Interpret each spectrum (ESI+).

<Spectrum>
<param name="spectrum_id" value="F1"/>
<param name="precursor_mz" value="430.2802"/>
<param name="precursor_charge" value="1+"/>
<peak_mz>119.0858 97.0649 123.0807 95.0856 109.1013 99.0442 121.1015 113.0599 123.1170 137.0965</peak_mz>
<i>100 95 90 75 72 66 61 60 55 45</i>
<assignment>"C9H11+" "C6H9O+" "" "C7H11+" "C8H13+" "C5H7O2+" "" "C6H9O2+" "C9H15+" ""</assignment>
</Spectrum>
Ion formula probably C22H40NO7+. Estimated probability 0.80. RT = 4.8 min

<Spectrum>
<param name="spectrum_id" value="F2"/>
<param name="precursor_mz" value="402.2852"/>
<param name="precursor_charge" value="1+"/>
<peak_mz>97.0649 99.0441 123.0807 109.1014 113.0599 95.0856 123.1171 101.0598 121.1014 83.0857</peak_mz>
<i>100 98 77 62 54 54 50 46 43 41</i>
<assignment>"C6H9O+" "C5H7O2+" "" "C8H13+" "C6H9O2+" "C7H11+" "C9H15+" "C5H9O2+" "" "C6H11+"</assignment>
</Spectrum>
Likely formula C21H36O6 ([M+NH4]+, ion C21H40NO6+). Estimated probability 0.90. RT = 4.8 min

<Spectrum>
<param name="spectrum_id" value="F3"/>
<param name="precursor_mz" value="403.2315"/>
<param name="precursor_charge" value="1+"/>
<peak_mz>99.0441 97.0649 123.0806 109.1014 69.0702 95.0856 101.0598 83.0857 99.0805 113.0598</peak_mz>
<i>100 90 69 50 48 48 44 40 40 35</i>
<assignment>"C5H7O2+" "C6H9O+" "" "C8H13+" "C5H9+" "C7H11+" "C5H9O2+" "C6H11+" "C6H11O+" "C6H9O2+"</assignment>
</Spectrum>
Formula only (level 4): C20H34O8, [M+H]+. RT = 4.9 min

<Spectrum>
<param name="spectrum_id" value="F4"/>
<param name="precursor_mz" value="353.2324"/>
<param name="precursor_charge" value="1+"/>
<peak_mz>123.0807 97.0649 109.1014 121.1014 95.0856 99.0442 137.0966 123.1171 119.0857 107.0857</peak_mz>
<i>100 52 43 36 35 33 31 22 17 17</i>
<assignment>"" "C6H9O+" "C8H13+" "" "C7H11+" "C5H7O2+" "" "C9H15+" "C9H11+" "C8H11+"</assignment>
</Spectrum>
Ion formula C20H33O5+; adduct and structure open. Estimated probability 1.00. RT = 4.9 min

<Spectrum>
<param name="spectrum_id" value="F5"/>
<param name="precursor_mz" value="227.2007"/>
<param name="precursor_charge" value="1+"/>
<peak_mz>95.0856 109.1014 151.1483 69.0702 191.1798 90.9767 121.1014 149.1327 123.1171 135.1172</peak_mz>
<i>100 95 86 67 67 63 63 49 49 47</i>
<assignment>"C7H11+" "C8H13+" "C11H19+ loss of C3H8O2" "C5H9+" "C14H23+ loss of 2 H2O" "" "" "C11H17+ loss of C3H10O2" "C9H15+" ""</assignment>
</Spectrum>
Likely formula C14H26O2 ([M+H]+, ion C14H27O2+). Estimated probability 0.95. RT = 4.9 min

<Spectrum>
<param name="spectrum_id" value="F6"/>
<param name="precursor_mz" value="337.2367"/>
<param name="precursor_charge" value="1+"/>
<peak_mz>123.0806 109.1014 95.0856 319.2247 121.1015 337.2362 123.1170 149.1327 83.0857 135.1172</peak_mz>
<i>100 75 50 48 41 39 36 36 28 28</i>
<assignment>"" "C8H13+" "C7H11+" "" "" "precursor" "C9H15+" "C11H17+" "C6H11+" "C10H15+"</assignment>
</Spectrum>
Ion formula C20H33O4+; adduct and structure open. Estimated probability 1.00. RT = 4.9 min

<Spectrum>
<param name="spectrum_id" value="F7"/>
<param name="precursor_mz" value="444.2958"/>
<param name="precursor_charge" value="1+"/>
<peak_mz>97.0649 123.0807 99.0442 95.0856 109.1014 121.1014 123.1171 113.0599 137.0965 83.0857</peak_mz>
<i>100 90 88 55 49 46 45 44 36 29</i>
<assignment>"C6H9O+" "" "C5H7O2+" "C7H11+" "C8H13+" "" "C9H15+" "C6H9O2+" "" "C6H11+"</assignment>
</Spectrum>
Ion formula probably C23H42NO7+. Estimated probability 0.82. RT = 5.0 min

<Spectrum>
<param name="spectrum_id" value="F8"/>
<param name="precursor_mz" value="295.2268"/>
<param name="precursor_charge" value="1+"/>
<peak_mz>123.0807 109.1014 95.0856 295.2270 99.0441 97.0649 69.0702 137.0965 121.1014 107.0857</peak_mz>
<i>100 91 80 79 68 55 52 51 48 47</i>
<assignment>"" "C8H13+" "C7H11+" "precursor" "C5H7O2+" "C6H9O+" "C5H9+" "" "" "C8H11+"</assignment>
</Spectrum>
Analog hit: FA 18:4 | [M+H]+ | delta +18.0106 | +H2O. That gives C18H31O3+. Treat the relationship as a lead only. RT = 5.0 min

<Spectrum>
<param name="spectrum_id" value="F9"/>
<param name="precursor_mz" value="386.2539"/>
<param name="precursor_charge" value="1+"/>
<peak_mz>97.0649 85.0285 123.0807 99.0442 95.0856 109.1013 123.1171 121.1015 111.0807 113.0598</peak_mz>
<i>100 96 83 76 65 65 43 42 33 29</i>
<assignment>"C6H9O+" "C4H5O2+" "" "C5H7O2+" "C7H11+" "C8H13+" "C9H15+" "" "C7H11O+" "C6H9O2+"</assignment>
</Spectrum>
Level 3: CAR 13:2;O2 | C20H35NO6 | [M+H]+. The places of the oxygens and of any double bond are not determined. RT = 5.0 min

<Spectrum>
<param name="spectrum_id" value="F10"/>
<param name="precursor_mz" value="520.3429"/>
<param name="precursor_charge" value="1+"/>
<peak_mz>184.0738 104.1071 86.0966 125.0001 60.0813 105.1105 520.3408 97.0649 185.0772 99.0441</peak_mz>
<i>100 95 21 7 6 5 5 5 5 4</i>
<assignment>"C5H15NO4P+" "C5H14NO+" "C5H12N+" "C2H6O4P+" "C3H10N+" "" "precursor" "C6H9O+" "" ""</assignment>
</Spectrum>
Ion formula C26H51NO7P+; adduct and structure open. Class: Glycerophospholipids. Estimated probability 1.00. RT = 5.1 min

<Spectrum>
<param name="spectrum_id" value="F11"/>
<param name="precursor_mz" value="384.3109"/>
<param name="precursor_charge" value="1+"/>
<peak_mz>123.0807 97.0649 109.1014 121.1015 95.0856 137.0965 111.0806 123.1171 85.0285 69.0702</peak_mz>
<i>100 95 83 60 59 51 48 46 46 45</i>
<assignment>"" "C6H9O+" "C8H13+" "" "C7H11+" "" "C7H11O+" "C9H15+" "C4H5O2+" "C5H9+"</assignment>
</Spectrum>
Ion formula probably C22H42NO4+. Estimated probability 0.66. RT = 5.1 min

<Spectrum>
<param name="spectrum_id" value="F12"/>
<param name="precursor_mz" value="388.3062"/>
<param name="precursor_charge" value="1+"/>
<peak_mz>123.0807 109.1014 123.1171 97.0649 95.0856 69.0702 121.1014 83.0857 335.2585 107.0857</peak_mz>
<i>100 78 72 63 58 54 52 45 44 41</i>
<assignment>"" "C8H13+" "C9H15+" "C6H9O+" "C7H11+" "C5H9+" "" "C6H11+" "C21H35O3+ loss of 2 H2O + NH3" "C8H11+"</assignment>
</Spectrum>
Ion formula C21H42NO5+; adduct and structure open. Estimated probability 0.99. RT = 5.1 min

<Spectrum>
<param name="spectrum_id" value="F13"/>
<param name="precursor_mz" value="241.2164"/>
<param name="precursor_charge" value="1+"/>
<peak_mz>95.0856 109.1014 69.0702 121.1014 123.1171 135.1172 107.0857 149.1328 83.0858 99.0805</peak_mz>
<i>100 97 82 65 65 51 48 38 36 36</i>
<assignment>"C7H11+" "C8H13+" "C5H9+" "" "C9H15+" "" "C8H11+" "" "C6H11+" "C6H11O+"</assignment>
</Spectrum>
Likely formula C15H28O2 ([M+H]+, ion C15H29O2+). Class: Fatty Acyls. Estimated probability 0.92. RT = 5.1 min

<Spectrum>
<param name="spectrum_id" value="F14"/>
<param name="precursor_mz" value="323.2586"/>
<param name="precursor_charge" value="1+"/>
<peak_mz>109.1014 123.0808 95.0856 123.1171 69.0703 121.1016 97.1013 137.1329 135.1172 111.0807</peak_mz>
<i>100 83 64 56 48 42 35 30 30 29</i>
<assignment>"C8H13+" "" "C7H11+" "C9H15+" "C5H9+" "" "C7H13+" "C10H17+" "C10H15+" "C7H11O+"</assignment>
</Spectrum>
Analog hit: FA 18:1;O2 | [M+H-H2O]+ | delta +26.0157 | +C2H2. That gives C20H35O3+. The scaffold is a hypothesis. RT = 5.2 min

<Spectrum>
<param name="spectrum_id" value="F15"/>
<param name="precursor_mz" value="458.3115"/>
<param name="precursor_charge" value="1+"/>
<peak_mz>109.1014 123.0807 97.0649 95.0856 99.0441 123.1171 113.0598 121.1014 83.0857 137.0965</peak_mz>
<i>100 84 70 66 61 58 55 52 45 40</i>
<assignment>"C8H13+" "" "C6H9O+" "C7H11+" "C5H7O2+" "C9H15+" "C6H9O2+" "" "C6H11+" ""</assignment>
</Spectrum>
Ion formula probably C24H44NO7+. Estimated probability 0.72. RT = 5.2 min

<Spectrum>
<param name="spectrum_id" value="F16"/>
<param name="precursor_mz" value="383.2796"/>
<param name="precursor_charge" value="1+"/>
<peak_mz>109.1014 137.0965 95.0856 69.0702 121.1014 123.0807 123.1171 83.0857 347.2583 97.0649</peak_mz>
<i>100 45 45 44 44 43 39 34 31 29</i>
<assignment>"C8H13+" "" "C7H11+" "C5H9+" "" "" "C9H15+" "C6H11+" "C22H35O3+ loss of 2 H2O" "C6H9O+"</assignment>
</Spectrum>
Ion formula C22H39O5+; adduct and structure open. Estimated probability 1.00. RT = 5.2 min

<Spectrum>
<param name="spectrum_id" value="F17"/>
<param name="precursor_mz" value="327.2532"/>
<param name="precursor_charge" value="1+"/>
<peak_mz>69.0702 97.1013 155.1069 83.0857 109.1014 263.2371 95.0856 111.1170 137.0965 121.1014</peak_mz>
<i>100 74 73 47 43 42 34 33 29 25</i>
<assignment>"C5H9+" "C7H13+" "C9H15O2+" "C6H11+" "C8H13+" "C18H31O+ loss of CH2O2 + H2O" "C7H11+" "C8H15+" "" ""</assignment>
</Spectrum>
Ion formula C19H35O4+; adduct and structure open. Estimated probability 1.00. RT = 5.3 min

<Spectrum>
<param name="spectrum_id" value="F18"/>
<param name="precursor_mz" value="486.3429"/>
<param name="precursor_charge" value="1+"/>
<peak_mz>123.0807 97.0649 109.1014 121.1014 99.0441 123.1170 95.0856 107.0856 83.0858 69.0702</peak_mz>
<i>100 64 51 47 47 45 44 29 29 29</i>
<assignment>"" "C6H9O+" "C8H13+" "" "C5H7O2+" "C9H15+" "C7H11+" "C8H11+" "C6H11+" "C5H9+"</assignment>
</Spectrum>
Ion formula probably C26H48NO7+. Estimated probability 0.79. RT = 5.3 min

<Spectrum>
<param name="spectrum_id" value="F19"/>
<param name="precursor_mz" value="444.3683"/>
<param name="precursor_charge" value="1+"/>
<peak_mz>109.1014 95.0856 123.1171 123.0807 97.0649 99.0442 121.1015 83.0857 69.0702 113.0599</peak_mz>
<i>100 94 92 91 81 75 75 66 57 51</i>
<assignment>"C8H13+" "C7H11+" "C9H15+" "" "C6H9O+" "C5H7O2+" "" "C6H11+" "C5H9+" "C6H9O2+"</assignment>
</Spectrum>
Ion formula C25H50NO5+; adduct and structure open. Estimated probability 0.91. RT = 5.3 min

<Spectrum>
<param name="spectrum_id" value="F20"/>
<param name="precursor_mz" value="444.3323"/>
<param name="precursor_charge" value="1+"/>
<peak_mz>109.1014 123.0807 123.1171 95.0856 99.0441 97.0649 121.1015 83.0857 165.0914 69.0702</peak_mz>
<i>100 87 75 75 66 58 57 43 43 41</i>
<assignment>"C8H13+" "" "C9H15+" "C7H11+" "C5H7O2+" "C6H9O+" "" "C6H11+" "C10H13O2+" "C5H9+"</assignment>
</Spectrum>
Likely formula C24H42O6 ([M+NH4]+, ion C24H46NO6+). Estimated probability 0.94. RT = 5.3 min

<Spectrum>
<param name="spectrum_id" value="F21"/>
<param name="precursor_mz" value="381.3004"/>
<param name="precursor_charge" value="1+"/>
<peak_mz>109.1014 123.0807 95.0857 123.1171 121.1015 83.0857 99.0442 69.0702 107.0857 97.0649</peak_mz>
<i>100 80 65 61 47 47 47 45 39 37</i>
<assignment>"C8H13+" "" "C7H11+" "C9H15+" "" "C6H11+" "C5H7O2+" "C5H9+" "C8H11+" "C6H9O+"</assignment>
</Spectrum>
Ion formula C23H41O4+; adduct and structure open. Estimated probability 1.00. RT = 5.4 min

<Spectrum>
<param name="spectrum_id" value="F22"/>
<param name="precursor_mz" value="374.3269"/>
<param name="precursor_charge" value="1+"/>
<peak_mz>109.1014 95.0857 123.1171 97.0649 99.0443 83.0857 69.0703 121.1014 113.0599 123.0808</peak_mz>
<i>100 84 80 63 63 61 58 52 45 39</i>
<assignment>"C8H13+" "C7H11+" "C9H15+" "C6H9O+" "C5H7O2+" "C6H11+" "C5H9+" "" "C6H9O2+" ""</assignment>
</Spectrum>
Likely formula C21H40O4 ([M+NH4]+, ion C21H44NO4+). Estimated probability 0.98. RT = 5.4 min

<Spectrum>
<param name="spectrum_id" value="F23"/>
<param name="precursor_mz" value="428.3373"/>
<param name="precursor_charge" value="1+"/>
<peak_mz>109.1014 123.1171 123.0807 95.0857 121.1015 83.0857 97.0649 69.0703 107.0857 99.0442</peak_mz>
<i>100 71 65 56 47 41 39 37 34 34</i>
<assignment>"C8H13+" "C9H15+" "" "C7H11+" "" "C6H11+" "C6H9O+" "C5H9+" "C8H11+" "C5H7O2+"</assignment>
</Spectrum>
Ion formula C24H46NO5+; adduct and structure open. Estimated probability 0.99. RT = 5.4 min

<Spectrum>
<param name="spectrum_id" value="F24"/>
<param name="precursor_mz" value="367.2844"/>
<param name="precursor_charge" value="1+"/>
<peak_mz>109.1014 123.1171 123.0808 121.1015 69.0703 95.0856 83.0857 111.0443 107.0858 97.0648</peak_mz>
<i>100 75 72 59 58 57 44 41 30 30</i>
<assignment>"C8H13+" "C9H15+" "" "" "C5H9+" "C7H11+" "C6H11+" "C6H7O2+" "C8H11+" "C6H9O+"</assignment>
</Spectrum>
Ion formula C22H39O4+; adduct and structure open. Estimated probability 1.00. RT = 5.4 min

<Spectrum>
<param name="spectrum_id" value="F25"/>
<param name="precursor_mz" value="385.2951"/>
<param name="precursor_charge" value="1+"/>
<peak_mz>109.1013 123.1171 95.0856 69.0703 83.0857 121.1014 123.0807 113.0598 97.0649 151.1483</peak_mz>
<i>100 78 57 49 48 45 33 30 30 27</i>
<assignment>"C8H13+" "C9H15+" "C7H11+" "C5H9+" "C6H11+" "" "" "C6H9O2+" "C6H9O+" "C11H19+"</assignment>
</Spectrum>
Likely formula C22H40O5 ([M+H]+, ion C22H41O5+). Estimated probability 0.87. RT = 5.4 min

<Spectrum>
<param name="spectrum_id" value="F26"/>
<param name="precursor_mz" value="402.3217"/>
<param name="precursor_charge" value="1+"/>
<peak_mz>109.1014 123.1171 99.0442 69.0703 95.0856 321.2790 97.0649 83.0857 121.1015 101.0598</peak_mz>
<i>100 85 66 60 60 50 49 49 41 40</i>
<assignment>"C8H13+" "C9H15+" "C5H7O2+" "C5H9+" "C7H11+" "C21H37O2+ loss of CH7NO3" "C6H9O+" "C6H11+" "" "C5H9O2+"</assignment>
</Spectrum>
Ion formula C22H44NO5+; adduct and structure open. Estimated probability 0.93. RT = 5.4 min

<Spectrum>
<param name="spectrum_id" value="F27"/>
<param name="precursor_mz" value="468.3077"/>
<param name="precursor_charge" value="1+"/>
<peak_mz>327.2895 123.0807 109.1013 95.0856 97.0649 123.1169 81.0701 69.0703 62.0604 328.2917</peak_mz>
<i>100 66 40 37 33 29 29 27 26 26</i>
<assignment>"C20H39O3+" "" "C8H13+" "C7H11+" "C6H9O+" "C9H15+" "C6H9+" "C5H9+" "C2H8NO+" ""</assignment>
</Spectrum>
lysophosphatidylethanolamine; LPE 17:0; C22H46NO7P; [M+H]+. RT = 5.4 min

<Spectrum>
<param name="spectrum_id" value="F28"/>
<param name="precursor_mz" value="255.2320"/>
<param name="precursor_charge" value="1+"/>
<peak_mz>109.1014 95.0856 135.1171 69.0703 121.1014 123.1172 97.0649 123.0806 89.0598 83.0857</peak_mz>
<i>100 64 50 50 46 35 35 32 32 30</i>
<assignment>"C8H13+" "C7H11+" "C10H15+" "C5H9+" "" "C9H15+" "C6H9O+" "" "" "C6H11+"</assignment>
</Spectrum>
Likely formula C16H30O2 ([M+H]+, ion C16H31O2+). Estimated probability 0.86. RT = 5.4 min

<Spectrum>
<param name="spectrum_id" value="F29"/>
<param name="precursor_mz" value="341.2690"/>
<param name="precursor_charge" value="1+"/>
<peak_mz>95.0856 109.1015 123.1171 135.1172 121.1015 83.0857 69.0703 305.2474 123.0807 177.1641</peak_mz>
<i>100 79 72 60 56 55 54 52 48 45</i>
<assignment>"C7H11+" "C8H13+" "C9H15+" "C10H15+" "" "C6H11+" "C5H9+" "C20H33O2+ loss of 2 H2O" "" ""</assignment>
</Spectrum>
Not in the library, but it fragments like FA 18:2;O offset by +44.0262 = +C2H4O. Likely C20H36O4, observed as [M+H]+. Treat the relationship as a lead only. RT = 5.4 min

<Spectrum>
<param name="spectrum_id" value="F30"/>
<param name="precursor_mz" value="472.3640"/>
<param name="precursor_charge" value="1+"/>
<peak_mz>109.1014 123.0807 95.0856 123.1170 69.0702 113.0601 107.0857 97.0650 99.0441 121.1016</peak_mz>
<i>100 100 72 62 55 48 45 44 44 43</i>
<assignment>"C8H13+" "" "C7H11+" "C9H15+" "C5H9+" "C6H9O2+" "C8H11+" "C6H9O+" "C5H7O2+" ""</assignment>
</Spectrum>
Likely formula C26H46O6 ([M+NH4]+, ion C26H50NO6+). Estimated probability 0.93. RT = 5.5 min

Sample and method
Organism: Mus musculus
Instrument: Q Exactive
Sample metadata: treatment: mono-colonized with Bacteroides uniformis; material: feces
Project: Mono-Colonized GF Reporter Mice
Tags: Germ-free, Mouse
